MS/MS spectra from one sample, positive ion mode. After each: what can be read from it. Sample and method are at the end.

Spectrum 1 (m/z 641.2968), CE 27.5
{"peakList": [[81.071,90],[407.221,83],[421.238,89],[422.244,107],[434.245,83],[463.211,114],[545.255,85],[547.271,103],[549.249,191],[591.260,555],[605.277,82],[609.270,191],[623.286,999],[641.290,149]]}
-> C36H41N4O7+; most likely C36H40N4O7 as [M+H]+. No structure assigned. Likely class: Tetrapyrroles and derivatives.
Fragment ions: 81.071 = C6H9+; 422.244 = C25H32N3O3+; 434.245 = C26H32N3O3+; 463.211 = C28H31O6+; 549.249 = C33H33N4O4+ (C3H8O3 lost); 591.260 = C35H35N4O5+ (CH6O2 lost); 605.277 = C36H37N4O5+ (2 H2O lost); 609.270 = C35H37N4O6+ (CH4O lost); 623.286 = C36H39N4O6+ (H2O lost)

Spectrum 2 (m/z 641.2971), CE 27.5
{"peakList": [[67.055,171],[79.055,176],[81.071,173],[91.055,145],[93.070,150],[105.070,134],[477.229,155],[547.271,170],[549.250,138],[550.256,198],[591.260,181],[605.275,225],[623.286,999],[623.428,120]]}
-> C36H41N4O7+; most likely C36H40N4O7 as [M+H]+. No structure assigned. Likely class: Tetrapyrroles and derivatives.
Fragment ions: 67.055 = C5H7+; 79.055 = C6H7+; 81.071 = C6H9+; 91.055 = C7H7+; 93.070 = C7H9+; 105.070 = C8H9+; 549.250 = C33H33N4O4+ (C3H8O3 lost); 550.256 = C30H36N3O7+ (C6H5N lost); 591.260 = C35H35N4O5+ (CH6O2 lost); 605.275 = C36H37N4O5+ (2 H2O lost); 623.286 = C36H39N4O6+ (H2O lost)

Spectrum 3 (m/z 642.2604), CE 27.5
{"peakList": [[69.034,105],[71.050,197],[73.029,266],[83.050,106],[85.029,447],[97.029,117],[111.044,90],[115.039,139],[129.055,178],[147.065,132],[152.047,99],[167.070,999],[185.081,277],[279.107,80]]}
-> C26H44NO17+; most likely C26H40O17 as [M+NH4]+. No structure assigned.
Fragment ions: 69.034 = C4H5O+; 71.050 = C4H7O+; 73.029 = C3H5O2+; 83.050 = C5H7O+; 85.029 = C4H5O2+; 97.029 = C5H5O2+; 111.044 = C6H7O2+; 115.039 = C5H7O3+; 129.055 = C6H9O3+; 147.065 = C6H11O4+; 167.070 = C9H11O3+; 185.081 = C9H13O4+; 279.107 = C11H19O8+

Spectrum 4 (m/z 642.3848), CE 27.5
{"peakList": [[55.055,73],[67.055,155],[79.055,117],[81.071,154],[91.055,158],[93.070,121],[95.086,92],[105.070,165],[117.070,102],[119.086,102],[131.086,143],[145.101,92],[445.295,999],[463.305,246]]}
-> C33H56NO11+; most likely C33H52O11 as [M+NH4]+. No structure assigned.
Fragment ions: 55.055 = C4H7+; 67.055 = C5H7+; 79.055 = C6H7+; 81.071 = C6H9+; 91.055 = C7H7+; 93.070 = C7H9+; 95.086 = C7H11+; 105.070 = C8H9+; 117.070 = C9H9+; 119.086 = C9H11+; 131.086 = C10H11+; 145.101 = C11H13+; 445.295 = C27H41O5+; 463.305 = C27H43O6+

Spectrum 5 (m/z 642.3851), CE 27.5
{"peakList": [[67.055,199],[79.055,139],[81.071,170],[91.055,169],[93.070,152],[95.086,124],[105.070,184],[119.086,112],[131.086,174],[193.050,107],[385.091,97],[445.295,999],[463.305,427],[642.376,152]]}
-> C33H56NO11+; most likely C33H52O11 as [M+NH4]+. No structure assigned.
Fragment ions: 67.055 = C5H7+; 79.055 = C6H7+; 81.071 = C6H9+; 91.055 = C7H7+; 93.070 = C7H9+; 95.086 = C7H11+; 105.070 = C8H9+; 119.086 = C9H11+; 131.086 = C10H11+; 193.050 = C10H9O4+; 445.295 = C27H41O5+; 463.305 = C27H43O6+

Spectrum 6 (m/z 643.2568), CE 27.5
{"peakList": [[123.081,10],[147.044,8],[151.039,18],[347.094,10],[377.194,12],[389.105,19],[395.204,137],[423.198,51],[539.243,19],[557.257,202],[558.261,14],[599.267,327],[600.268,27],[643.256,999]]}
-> C28H44NaO15+; most likely C28H44O15 as [M+Na]+. No structure assigned.
Fragment ions: 151.039 = C8H7O3+; 389.105 = C14H22NaO11+; 395.204 = C19H32NaO7+; 557.257 = C25H42NaO12+ (C3H2O3 lost); 599.267 = C27H44NaO13+ (CO2 lost); 643.256 = C28H44NaO15+ (precursor)

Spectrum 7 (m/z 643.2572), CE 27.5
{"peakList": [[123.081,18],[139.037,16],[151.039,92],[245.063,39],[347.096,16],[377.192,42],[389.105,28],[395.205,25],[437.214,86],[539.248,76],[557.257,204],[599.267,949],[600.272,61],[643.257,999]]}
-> C28H44NaO15+; most likely C28H44O15 as [M+Na]+. No structure assigned.
Fragment ions: 151.039 = C8H7O3+; 245.063 = C8H14NaO7+; 437.214 = C21H34NaO8+; 557.257 = C25H42NaO12+ (C3H2O3 lost); 599.267 = C27H44NaO13+ (CO2 lost); 643.257 = C28H44NaO15+ (precursor)

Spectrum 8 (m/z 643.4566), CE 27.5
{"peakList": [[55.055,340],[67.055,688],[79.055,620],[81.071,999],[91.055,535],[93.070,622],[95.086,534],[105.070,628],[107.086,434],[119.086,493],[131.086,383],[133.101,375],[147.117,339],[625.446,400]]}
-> Composition C39H63O7+; not identified further.
Fragment ions: 55.055 = C4H7+; 67.055 = C5H7+; 79.055 = C6H7+; 81.071 = C6H9+; 91.055 = C7H7+; 93.070 = C7H9+; 95.086 = C7H11+; 105.070 = C8H9+; 107.086 = C8H11+; 119.086 = C9H11+; 131.086 = C10H11+; 133.101 = C10H13+; 147.117 = C11H15+; 625.446 = C39H61O6+ (H2O lost)

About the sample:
Organism listed for the study: Leonurus japonicus
Mass spectrometer: Q Exactive
Data set: Reference metabolome of Leonurus japonicus, several tissues, redundant spectra removed
